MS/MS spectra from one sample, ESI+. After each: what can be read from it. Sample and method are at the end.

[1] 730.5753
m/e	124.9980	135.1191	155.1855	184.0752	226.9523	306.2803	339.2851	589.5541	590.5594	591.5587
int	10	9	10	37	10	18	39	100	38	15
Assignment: Composition C41H81NO7P+; not identified further. Class: Glycerophospholipids. Elutes at 732 s.
Peaks:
184.0752: C5H15NO4P+
306.2803: C20H36NO+

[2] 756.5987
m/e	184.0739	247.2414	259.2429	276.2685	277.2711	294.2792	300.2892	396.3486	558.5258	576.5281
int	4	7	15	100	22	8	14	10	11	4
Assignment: C43H82NO9+; most likely C43H81NO9 as [M+H]+. No structure assigned. Class: Sphingolipids. Elutes at 557 s.
Peaks:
259.2429: C19H31+
276.2685: C19H34N+
294.2792: C19H36NO+
396.3486: C24H46NO3+
558.5258: C37H68NO2+

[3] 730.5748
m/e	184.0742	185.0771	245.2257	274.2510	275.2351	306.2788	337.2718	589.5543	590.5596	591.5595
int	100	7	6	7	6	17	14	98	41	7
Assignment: Composition C41H81NO7P+; not identified further. Class: Glycerophospholipids. Elutes at 478 s.
Peaks:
184.0742: C5H15NO4P+
306.2788: C20H36NO+

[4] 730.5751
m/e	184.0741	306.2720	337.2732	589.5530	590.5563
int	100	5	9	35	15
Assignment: Composition C41H81NO7P+; not identified further. Class: Glycerophospholipids. Elutes at 454 s.
Peaks:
184.0741: C5H15NO4P+
337.2732: C21H37O3+

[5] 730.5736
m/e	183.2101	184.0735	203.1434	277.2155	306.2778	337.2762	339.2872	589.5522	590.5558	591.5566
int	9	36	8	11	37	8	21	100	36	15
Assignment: Composition C41H81NO7P+; not identified further. Class: Glycerophospholipids. Elutes at 541 s.
Peaks:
184.0735: C5H15NO4P+
203.1434: C14H19O+
337.2762: C21H37O3+

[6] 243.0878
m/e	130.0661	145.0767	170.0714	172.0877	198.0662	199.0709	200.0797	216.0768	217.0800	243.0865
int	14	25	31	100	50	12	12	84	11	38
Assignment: Putatively lumichrome (C12H10N4O2, [M+H]+): Cc1cc2nc3nc(O)nc(O)c3nc2cc1C Stereochemistry is not determined. (Organoheterocyclic compounds > Pteridines and derivatives). Elutes at 200 s.
Peaks:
130.0661: C9H8N+
145.0767: C9H9N2+
170.0714: C10H8N3+
172.0877: C10H10N3+
198.0662: C11H8N3O+
216.0768: C11H10N3O2+
243.0865: C12H11N4O2+ (precursor)

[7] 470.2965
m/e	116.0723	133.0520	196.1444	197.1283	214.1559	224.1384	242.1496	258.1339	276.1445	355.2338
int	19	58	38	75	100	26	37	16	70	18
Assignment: C22H40N5O6+; most likely C22H39N5O6 as [M+H]+. No structure assigned. Elutes at 189 s.
Ranked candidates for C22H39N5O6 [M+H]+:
9% Gln-Leu-Leu-Pro, CC(C)CC(NC(=O)C(N)CCC(N)=O)C(=O)NC(CC(C)C)C(=O)N1CCCC1C(=O)O
3% CCC(C)C(NC(=O)C(N)CCC(N)=O)C(=O)NC(CC(C)C)C(=O)N1CCCC1C(=O)O (in silico)
88% none of these
Peaks:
133.0520: C6H5N4+
196.1444: C10H18N3O+
214.1559: C10H20N3O2+
242.1496: C11H20N3O3+
258.1339: C12H20NO5+
276.1445: C12H22NO6+
355.2338: C17H31N4O4+

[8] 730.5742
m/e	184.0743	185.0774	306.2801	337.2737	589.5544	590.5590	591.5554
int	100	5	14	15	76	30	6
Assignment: Composition C41H81NO7P+; not identified further. Class: Glycerophospholipids. Elutes at 477 s.
Peaks:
184.0743: C5H15NO4P+
306.2801: C20H36NO+
337.2737: C21H37O3+

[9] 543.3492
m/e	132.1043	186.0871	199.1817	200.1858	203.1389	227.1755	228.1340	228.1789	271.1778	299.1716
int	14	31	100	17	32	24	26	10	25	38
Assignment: C25H47N6O7+; most likely C25H46N6O7 as [M+H]+. No structure assigned. Elutes at 187 s.
Peaks:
199.1817: C11H23N2O+
271.1778: C12H23N4O3+
299.1716: C13H23N4O4+

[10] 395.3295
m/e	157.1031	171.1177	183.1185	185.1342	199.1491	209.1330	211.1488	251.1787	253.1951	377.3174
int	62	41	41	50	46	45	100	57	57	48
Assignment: Composition C28H43O+; not identified further. Class: Steroids and steroid derivatives. Elutes at 487 s.
Ranked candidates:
18% Cerevisterol, CC(C)C(C)C=CC(C)C1CCC2C3=CC(O)C4(O)CC(O)CCC4(C)C3CCC21C as [M+H-2H2O]+
14% ergosta-5,7,22,24(28)-tetraen-3beta-ol, C=C(C=CC(C)C1CCC2C3=CC=C4CC(O)CCC4(C)C3CCC21C)C(C)C as [M+H]+
6% 2beta,3beta,12alpha-trihydroxyergosta-7,22-diene, CC(C)C(C)C=CC(C)C1CCC2C3=CCC4CC(O)C(O)CC4(C)C3CC(O)C21C as [M+H-2H2O]+
62% none of these
Peaks:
171.1177: C13H15+
183.1185: C14H15+
185.1342: C14H17+
199.1491: C15H19+
209.1330: C16H17+
211.1488: C16H19+
253.1951: C19H25+

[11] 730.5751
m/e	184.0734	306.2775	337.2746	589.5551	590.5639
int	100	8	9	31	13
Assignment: Composition C41H81NO7P+; not identified further. Class: Glycerophospholipids. Elutes at 452 s.
Peaks:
184.0734: C5H15NO4P+
337.2746: C21H37O3+
589.5551: C39H73O3+
590.5639: C35H77NO3P+

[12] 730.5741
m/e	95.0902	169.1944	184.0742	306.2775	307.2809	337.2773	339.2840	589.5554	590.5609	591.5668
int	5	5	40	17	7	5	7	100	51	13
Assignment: Composition C41H81NO7P+; not identified further. Class: Glycerophospholipids. Elutes at 509 s.
Peaks:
184.0742: C5H15NO4P+
337.2773: C21H37O3+
589.5554: C39H73O3+

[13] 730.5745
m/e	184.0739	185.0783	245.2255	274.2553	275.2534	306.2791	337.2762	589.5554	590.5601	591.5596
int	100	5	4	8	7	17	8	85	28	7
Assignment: Composition C41H81NO7P+; not identified further. Class: Glycerophospholipids. Elutes at 475 s.
Peaks:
184.0739: C5H15NO4P+
274.2553: C19H32N+
306.2791: C20H36NO+
337.2762: C21H37O3+
589.5554: C39H73O3+

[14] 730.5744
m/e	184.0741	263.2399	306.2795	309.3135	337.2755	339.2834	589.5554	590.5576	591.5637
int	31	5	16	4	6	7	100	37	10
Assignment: Composition C41H81NO7P+; not identified further. Class: Glycerophospholipids. Elutes at 510 s.
Peaks:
184.0741: C5H15NO4P+
263.2399: C18H31O+
306.2795: C20H36NO+
337.2755: C21H37O3+
589.5554: C39H73O3+

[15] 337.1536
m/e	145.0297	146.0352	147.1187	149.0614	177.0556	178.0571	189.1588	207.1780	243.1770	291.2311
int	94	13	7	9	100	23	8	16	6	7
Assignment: C20H21N2O3+; most likely C20H20N2O3 as [M+H]+. No structure assigned. Elutes at 265 s.
Ranked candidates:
48% COc1cc(C=CC(=O)NCCc2c[nH]c3ccccc23)ccc1O as [M+H]+
4% COc1ccc(C=CC(=O)NCCc2c[nH]c3ccccc23)cc1O as [M+H]+
4% COc1cc(C=CC(=O)Nc2cccc3ccccc23)ccc1O as [M+NH4]+
44% none of these
Peaks:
145.0297: C9H5O2+
149.0614: C9H9O2+
177.0556: C10H9O3+

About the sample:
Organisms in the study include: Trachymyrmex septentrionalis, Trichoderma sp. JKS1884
Instrument: maXis
Treatment: PBS control
Material: fungus garden
Time: day 0
Extract: dichloromethane:methanol 2:1
Data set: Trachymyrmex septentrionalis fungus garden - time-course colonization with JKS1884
